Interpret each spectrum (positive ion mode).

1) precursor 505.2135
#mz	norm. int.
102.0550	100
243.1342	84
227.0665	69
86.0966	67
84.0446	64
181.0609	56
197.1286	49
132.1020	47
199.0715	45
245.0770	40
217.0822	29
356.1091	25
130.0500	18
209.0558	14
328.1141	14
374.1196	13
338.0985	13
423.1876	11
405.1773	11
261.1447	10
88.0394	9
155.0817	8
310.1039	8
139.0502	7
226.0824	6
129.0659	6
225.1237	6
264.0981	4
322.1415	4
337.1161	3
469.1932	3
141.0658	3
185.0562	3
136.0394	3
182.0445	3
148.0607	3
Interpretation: Ion C20H33N4O11+, likely [M+H]+ of C20H32N4O11; structure open. Estimated probability 0.97. Elutes at 93 s.
Fragment ions: 374.1196 C14H20N3O9+; 356.1091 C14H18N3O8+; 338.0985 C16H18O8+•; 328.1141 C13H18N3O7+; 310.1039 C13H16N3O6+; 261.1447 C11H21N2O5+; 245.0770 C9H13N2O6+; 243.1342 C11H19N2O4+; 227.0665 C9H11N2O5+; 226.0824 C9H12N3O4+; 225.1237 C11H17N2O3+; 217.0822 C8H13N2O5+; 209.0558 C9H9N2O4+; 199.0715 C8H11N2O4+; 197.1286 C10H17N2O2+; 181.0609 C8H9N2O3+; 155.0817 C7H11N2O2+; 139.0502 C6H7N2O2+; 132.1020 C6H14NO2+; 130.0500 C5H8NO3+; 129.0659 C5H9N2O2+; 102.0550 C4H8NO2+; 88.0394 C3H6NO2+; 86.0966 C5H12N+; 84.0446 C4H6NO+

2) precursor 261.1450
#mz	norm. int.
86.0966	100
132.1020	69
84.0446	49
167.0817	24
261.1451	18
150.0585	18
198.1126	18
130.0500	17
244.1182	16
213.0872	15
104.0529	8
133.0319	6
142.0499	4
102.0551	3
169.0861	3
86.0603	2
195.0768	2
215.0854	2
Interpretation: Neutral formula C11H20N2O5 ([M+H]+); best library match gamma-Glutamylleucine, SMILES C(C)(C)CC(NC(=O)CCC(N)C(=O)O)C(=O)O. Regioisomers cannot be ruled out by MS2. Elutes at 73 s.
Fragment ions: 261.1451 C11H21N2O5+ precursor; 244.1182 C11H18NO5+ (NH3 lost); 198.1126 C10H16NO3+ (CH5NO2 lost); 142.0499 C6H8NO3+; 132.1020 C6H14NO2+; 130.0500 C5H8NO3+; 102.0551 C4H8NO2+; 86.0966 C5H12N+; 86.0603 C4H8NO+; 84.0446 C4H6NO+

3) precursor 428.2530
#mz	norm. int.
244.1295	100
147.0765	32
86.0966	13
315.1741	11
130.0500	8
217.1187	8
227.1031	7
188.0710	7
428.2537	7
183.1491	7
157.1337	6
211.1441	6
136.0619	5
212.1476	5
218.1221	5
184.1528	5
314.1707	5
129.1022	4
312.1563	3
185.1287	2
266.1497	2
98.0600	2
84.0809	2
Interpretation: Ion C19H34N5O6+, likely [M+H]+ of C19H33N5O6; structure open. Class: Polypeptides. Estimated probability 0.94. Elutes at 74 s.
Ranked candidates for C19H33N5O6 [M+H]+: CCC(C)C(NC(=O)C(C)N)C(=O)N1CCCC1C(=O)NC(CCC(N)=O)C(=O)O (in silico) (0.14); CC(C)CC(NC(=O)C(C)N)C(=O)N1CCCC1C(=O)NC(CCC(N)=O)C(=O)O (in silico) (0.09); not listed (0.77)
Fragment ions: 428.2537 C19H34N5O6+ precursor; 314.1707 C14H24N3O5+; 244.1295 C10H18N3O4+; 227.1031 C10H15N2O4+; 217.1187 C9H17N2O4+; 211.1441 C11H19N2O2+; 188.0710 C11H10NO2+; 183.1491 C10H19N2O+; 157.1337 C8H17N2O+; 147.0765 C5H11N2O3+; 136.0619 C5H6N5+; 130.0500 C5H8NO3+; 129.1022 C6H13N2O+; 86.0966 C5H12N+

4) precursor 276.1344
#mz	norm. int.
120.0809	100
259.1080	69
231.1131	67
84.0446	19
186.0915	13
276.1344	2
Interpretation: Ion formula C14H18N3O3+; adduct and structure open. Class: Carboxylic acids and derivatives. Estimated probability 1.00. Elutes at 77 s.
Ranked candidates for C14H17N3O3 [M+H]+: Cyclo(S-Phe-S-Gln), NC(=O)CCC1NC(=O)C(Cc2ccccc2)NC1=O (0.30); not listed (0.70)
Fragment ions: 276.1344 C14H18N3O3+ precursor; 259.1080 C14H15N2O3+ (NH3 lost); 231.1131 C13H15N2O2+ (CH3NO lost); 186.0915 C12H12NO+ (C2H6N2O2 lost); 120.0809 C8H10N+; 84.0446 C4H6NO+

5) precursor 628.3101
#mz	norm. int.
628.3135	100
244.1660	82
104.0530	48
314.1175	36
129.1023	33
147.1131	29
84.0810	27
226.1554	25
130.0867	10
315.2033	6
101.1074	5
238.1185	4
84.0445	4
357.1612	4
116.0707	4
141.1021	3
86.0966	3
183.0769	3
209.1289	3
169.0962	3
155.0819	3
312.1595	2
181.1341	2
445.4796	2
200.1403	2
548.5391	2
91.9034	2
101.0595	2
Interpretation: Ion C27H46N7O8S+, likely [M+H]+ of C27H45N7O8S; structure open. Class: Polypeptides. Estimated probability 0.95. Elutes at 83 s.
Ranked candidates for C27H45N7O8S [M+H]+: CSCCC(NC(=O)C(C)NC(=O)C1CCC(=O)N1)C(=O)NC(C)C(=O)N1CCCC1C(=O)NC(CCCCN)C(=O)O (in silico) (0.20); not listed (0.80)
Fragment ions: 628.3135 C27H46N7O8S+ precursor; 315.2033 C14H27N4O4+; 244.1660 C11H22N3O3+; 238.1185 C11H16N3O3+; 226.1554 C11H20N3O2+; 147.1131 C6H15N2O2+; 141.1021 C7H13N2O+; 130.0867 C6H12NO2+; 129.1023 C6H13N2O+; 116.0707 C5H10NO2+; 104.0530 C4H10NS+; 101.1074 C5H13N2+; 86.0966 C5H12N+; 84.0810 C5H10N+; 84.0445 C4H6NO+

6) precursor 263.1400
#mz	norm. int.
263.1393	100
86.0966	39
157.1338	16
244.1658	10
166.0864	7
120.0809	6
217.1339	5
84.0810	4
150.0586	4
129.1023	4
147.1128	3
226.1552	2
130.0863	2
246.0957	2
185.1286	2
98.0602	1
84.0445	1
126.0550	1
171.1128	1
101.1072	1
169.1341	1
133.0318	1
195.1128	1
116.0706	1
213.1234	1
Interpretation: Ion formula C14H19N2O3+; adduct and structure open. Possibly formed in the source. Estimated probability 0.96. Elutes at 83 s.
Fragment ions: 263.1393 C14H19N2O3+ precursor; 217.1339 C13H17N2O+ (CH2O2 lost); 166.0864 C9H12NO2+ (C5H7NO lost); 147.1128 C6H15N2O2+; 130.0863 C6H12NO2+; 129.1023 C6H13N2O+; 120.0809 C8H10N+; 86.0966 C5H12N+; 84.0810 C5H10N+

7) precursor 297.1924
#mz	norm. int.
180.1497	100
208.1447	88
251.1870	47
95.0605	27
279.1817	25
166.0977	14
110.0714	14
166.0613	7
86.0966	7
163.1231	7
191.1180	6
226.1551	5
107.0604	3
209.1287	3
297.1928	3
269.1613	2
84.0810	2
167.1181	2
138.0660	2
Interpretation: Ion C14H25N4O3+, likely [M+H]+ of C14H24N4O3; structure open. Class: Carboxylic acids and derivatives. Estimated probability 0.85. Elutes at 71 s.
Fragment ions: 297.1928 C14H25N4O3+ precursor; 279.1817 C14H23N4O2+ (H2O lost); 251.1870 C13H23N4O+ (CH2O2 lost); 226.1551 C11H20N3O2+ (C3H5NO lost); 208.1447 C11H18N3O+ (C3H7NO2 lost); 191.1180 C11H15N2O+; 180.1497 C10H18N3+; 166.0977 C8H12N3O+; 166.0613 C7H8N3O2+; 163.1231 C10H15N2+; 110.0714 C5H8N3+; 95.0605 C5H7N2+; 86.0966 C5H12N+

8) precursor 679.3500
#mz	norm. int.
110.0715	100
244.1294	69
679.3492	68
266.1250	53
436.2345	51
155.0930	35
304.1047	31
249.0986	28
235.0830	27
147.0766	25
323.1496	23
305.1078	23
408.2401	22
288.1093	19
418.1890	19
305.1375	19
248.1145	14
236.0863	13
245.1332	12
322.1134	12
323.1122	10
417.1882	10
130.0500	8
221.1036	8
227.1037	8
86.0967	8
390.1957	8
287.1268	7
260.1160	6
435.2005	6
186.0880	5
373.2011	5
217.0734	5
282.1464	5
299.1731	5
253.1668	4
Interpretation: Ion C29H47N10O9+, likely [M+H]+ of C29H46N10O9; structure open. Class: Polypeptides. Estimated probability 0.96. Elutes at 85 s.
Ranked candidates for C29H46N10O9 [M+H]+: CC(C)CC(NC(=O)CNC(=O)C(CCC(N)=O)NC(=O)C(N)Cc1cnc[nH]1)C(=O)N1CCCC1C(=O)NC(CCC(N)=O)C(=O)O (0.30); CCC(C)C(NC(=O)CNC(=O)C(CCC(N)=O)NC(=O)C(N)Cc1cnc[nH]1)C(=O)N1CCCC1C(=O)NC(CCC(N)=O)C(=O)O (in silico) (0.05); not listed (0.65)
Fragment ions: 679.3492 C29H47N10O9+ precursor; 390.1957 C10H28N7O9+; 253.1668 C12H21N4O2+; 249.0986 C11H13N4O3+; 248.1145 C11H14N5O2+; 244.1294 C10H18N3O4+; 235.0830 C10H11N4O3+; 221.1036 C10H13N4O2+; 186.0880 C7H12N3O3+; 155.0930 C6H11N4O+; 147.0766 C5H11N2O3+; 130.0500 C5H8NO3+; 110.0715 C5H8N3+; 86.0967 C5H12N+

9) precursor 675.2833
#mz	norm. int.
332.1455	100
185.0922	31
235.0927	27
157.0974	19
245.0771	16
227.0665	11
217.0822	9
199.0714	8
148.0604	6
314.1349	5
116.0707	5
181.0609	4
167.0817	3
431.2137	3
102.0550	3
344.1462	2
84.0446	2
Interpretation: Ion formula C27H43N6O14+; adduct and structure open. Class: Polypeptides. Estimated probability 0.99. Elutes at 70 s.
Fragment ions: 332.1455 C13H22N3O7+; 314.1349 C13H20N3O6+; 245.0771 C9H13N2O6+; 235.0927 C8H15N2O6+; 227.0665 C9H11N2O5+; 217.0822 C8H13N2O5+; 199.0714 C8H11N2O4+; 185.0922 C8H13N2O3+; 181.0609 C8H9N2O3+; 157.0974 C7H13N2O2+; 148.0604 C5H10NO4+; 116.0707 C5H10NO2+

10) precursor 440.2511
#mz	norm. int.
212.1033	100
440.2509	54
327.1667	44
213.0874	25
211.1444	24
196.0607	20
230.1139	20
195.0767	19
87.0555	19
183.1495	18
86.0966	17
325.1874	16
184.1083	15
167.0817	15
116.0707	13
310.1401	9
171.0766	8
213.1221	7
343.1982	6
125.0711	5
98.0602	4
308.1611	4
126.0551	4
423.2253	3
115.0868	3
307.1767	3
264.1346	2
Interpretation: Ion C20H34N5O6+, likely [M+H]+ of C20H33N5O6; structure open. Estimated probability 0.99. Elutes at 95 s.
Ranked candidates for C20H33N5O6 [M+H]+: CC(C)CC(N)C(=O)N1CCCC1C(=O)NC(CC(N)=O)C(=O)N1CCCC1C(=O)O (in silico) (0.06); CCC(C)C(N)C(=O)N1CCCC1C(=O)NC(CC(N)=O)C(=O)N1CCCC1C(=O)O (in silico) (0.04); not listed (0.90)
Fragment ions: 440.2509 C20H34N5O6+ precursor; 343.1982 C15H27N4O5+ (C5H7NO lost); 327.1667 C14H23N4O5+; 325.1874 C15H25N4O4+; 310.1401 C14H20N3O5+; 308.1611 C15H22N3O4+; 230.1139 C9H16N3O4+; 213.0874 C9H13N2O4+; 212.1033 C9H14N3O3+; 211.1444 C11H19N2O2+; 196.0607 C9H10NO4+; 195.0767 C9H11N2O3+; 184.1083 C8H14N3O2+; 183.1495 C10H19N2O+; 171.0766 C7H11N2O3+; 167.0817 C8H11N2O2+; 125.0711 C6H9N2O+; 116.0707 C5H10NO2+; 98.0602 C5H8NO+; 87.0555 C3H7N2O+; 86.0966 C5H12N+

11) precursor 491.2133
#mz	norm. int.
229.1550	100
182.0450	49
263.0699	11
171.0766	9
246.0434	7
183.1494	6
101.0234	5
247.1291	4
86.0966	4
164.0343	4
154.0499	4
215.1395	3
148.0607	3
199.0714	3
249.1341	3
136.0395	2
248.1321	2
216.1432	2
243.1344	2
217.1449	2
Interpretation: Ion formula C21H32N4NaO8+; adduct and structure open. This ion alone may not settle the call. Estimated probability 0.91. Elutes at 88 s.
Fragment ions: 263.0699 C17H11O3+; 247.1291 C10H19N2O5+; 229.1550 C11H21N2O3+; 183.1494 C10H19N2O+; 182.0450 C8H8NO4+; 171.0766 C7H11N2O3+; 101.0234 C4H5O3+; 86.0966 C5H12N+

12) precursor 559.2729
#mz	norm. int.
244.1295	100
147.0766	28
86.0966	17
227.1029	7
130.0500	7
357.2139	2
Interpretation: Ion formula C23H39N6O10+; adduct and structure open. Class: Polypeptides. Estimated probability 0.99. Elutes at 84 s.
Fragment ions: 244.1295 C10H18N3O4+; 227.1029 C10H15N2O4+; 147.0766 C5H11N2O3+; 130.0500 C5H8NO3+; 86.0966 C5H12N+

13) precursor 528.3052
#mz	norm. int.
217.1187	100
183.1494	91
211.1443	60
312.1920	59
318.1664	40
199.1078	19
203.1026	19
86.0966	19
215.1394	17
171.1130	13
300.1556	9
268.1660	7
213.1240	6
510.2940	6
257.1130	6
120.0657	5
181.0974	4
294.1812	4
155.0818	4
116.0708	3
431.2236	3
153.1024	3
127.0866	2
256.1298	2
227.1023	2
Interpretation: Ion C24H42N5O8+, likely [M+H]+ of C24H41N5O8; structure open. Class: Polypeptides. Estimated probability 1.00. Elutes at 94 s.
Ranked candidates for C24H41N5O8 [M+H]+: CC(C)CC(NC(=O)C1CCCN1)C(=O)NC(C(=O)N1CCCC1C(=O)NC(C(=O)O)C(C)O)C(C)O (in silico) (0.13); CCC(C)C(NC(=O)C1CCCN1)C(=O)NC(C(=O)N1CCCC1C(=O)NC(C(=O)O)C(C)O)C(C)O (in silico) (0.05); not listed (0.82)
Fragment ions: 510.2940 C24H40N5O7+ (H2O lost); 318.1664 C13H24N3O6+; 312.1920 C15H26N3O4+; 300.1556 C13H22N3O5+; 294.1812 C15H24N3O3+; 268.1660 C13H22N3O3+; 257.1130 C11H17N2O5+; 217.1187 C9H17N2O4+; 215.1394 C10H19N2O3+; 213.1240 C10H17N2O3+; 211.1443 C11H19N2O2+; 203.1026 C8H15N2O4+; 199.1078 C9H15N2O3+; 183.1494 C10H19N2O+; 181.0974 C9H13N2O2+; 171.1130 C8H15N2O2+; 120.0657 C4H10NO3+; 86.0966 C5H12N+

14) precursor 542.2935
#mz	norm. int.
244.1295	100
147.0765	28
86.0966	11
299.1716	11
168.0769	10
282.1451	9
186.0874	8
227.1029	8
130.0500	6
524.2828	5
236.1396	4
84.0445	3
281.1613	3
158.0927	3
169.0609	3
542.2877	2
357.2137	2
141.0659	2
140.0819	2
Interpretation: Ion C23H40N7O8+, likely [M+H]+ of C23H39N7O8; structure open. Estimated probability 0.98. Elutes at 93 s.
Ranked candidates for C23H39N7O8 [M+H]+: CC(C)CC(NC(=O)CNC(=O)C(N)CCC(N)=O)C(=O)N1CCCC1C(=O)NC(CCC(N)=O)C(=O)O (in silico) (0.10); CCC(C)C(NC(=O)CNC(=O)C(N)CCC(N)=O)C(=O)N1CCCC1C(=O)NC(CCC(N)=O)C(=O)O (in silico) (0.03); not listed (0.87)
Fragment ions: 542.2877 C23H40N7O8+ precursor; 524.2828 C23H38N7O7+ (H2O lost); 244.1295 C10H18N3O4+; 236.1396 C12H18N3O2+; 227.1029 C10H15N2O4+; 186.0874 C7H12N3O3+; 168.0769 C7H10N3O2+; 147.0765 C5H11N2O3+; 130.0500 C5H8NO3+; 86.0966 C5H12N+

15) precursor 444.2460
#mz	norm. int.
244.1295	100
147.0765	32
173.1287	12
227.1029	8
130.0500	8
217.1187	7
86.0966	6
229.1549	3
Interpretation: Ion C19H34N5O7+, likely [M+H]+ of C19H33N5O7; structure open. Estimated probability 0.98. Elutes at 90 s.
Ranked candidates for C19H33N5O7 [M+H]+: CCC(C)C(NC(=O)C(N)CO)C(=O)N1CCCC1C(=O)NC(CCC(N)=O)C(=O)O (in silico) (0.13); CC(C)CC(NC(=O)C(N)CO)C(=O)N1CCCC1C(=O)NC(CCC(N)=O)C(=O)O (in silico) (0.06); not listed (0.81)
Fragment ions: 244.1295 C10H18N3O4+; 227.1029 C10H15N2O4+; 217.1187 C9H17N2O4+; 173.1287 C8H17N2O2+; 147.0765 C5H11N2O3+; 130.0500 C5H8NO3+; 86.0966 C5H12N+

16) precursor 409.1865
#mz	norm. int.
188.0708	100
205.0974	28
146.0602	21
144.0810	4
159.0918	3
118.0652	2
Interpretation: Ion formula C22H25N4O4+; adduct and structure open. Class: Indoles and derivatives. Estimated probability 0.99. Elutes at 76 s.
Ranked candidates for C11H12N2O2 [2M+H]+: Tryptophan, NC(Cc1c[nH]c2ccccc12)C(=O)O (0.30); not listed (0.70)
Fragment ions: 205.0974 C11H13N2O2+; 188.0708 C11H10NO2+; 146.0602 C9H8NO+

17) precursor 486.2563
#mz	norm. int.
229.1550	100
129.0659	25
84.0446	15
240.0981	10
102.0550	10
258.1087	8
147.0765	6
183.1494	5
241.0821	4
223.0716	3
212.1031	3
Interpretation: Ion formula C21H36N5O8+; adduct and structure open. Estimated probability 0.97. Elutes at 86 s.
Fragment ions: 258.1087 C10H16N3O5+; 241.0821 C10H13N2O5+; 240.0981 C10H14N3O4+; 229.1550 C11H21N2O3+; 183.1494 C10H19N2O+; 147.0765 C5H11N2O3+; 129.0659 C5H9N2O2+; 102.0550 C4H8NO2+; 84.0446 C4H6NO+

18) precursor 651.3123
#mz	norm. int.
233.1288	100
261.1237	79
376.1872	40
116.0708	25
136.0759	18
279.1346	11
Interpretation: Ion C33H43N6O8+, likely [M+H]+ of C33H42N6O8; structure open. Estimated probability 0.93. Elutes at 82 s.
Fragment ions: 376.1872 C19H26N3O5+; 261.1237 C14H17N2O3+; 233.1288 C13H17N2O2+; 136.0759 C8H10NO+; 116.0708 C5H10NO2+

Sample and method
Organism: Bacillus subtilis
Mass spectrometer: Q Exactive
Preparation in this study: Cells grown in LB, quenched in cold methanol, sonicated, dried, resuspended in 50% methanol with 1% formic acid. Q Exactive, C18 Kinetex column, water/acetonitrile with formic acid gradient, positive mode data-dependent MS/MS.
Title: Bacillus-Fungus interaction IV
Keywords: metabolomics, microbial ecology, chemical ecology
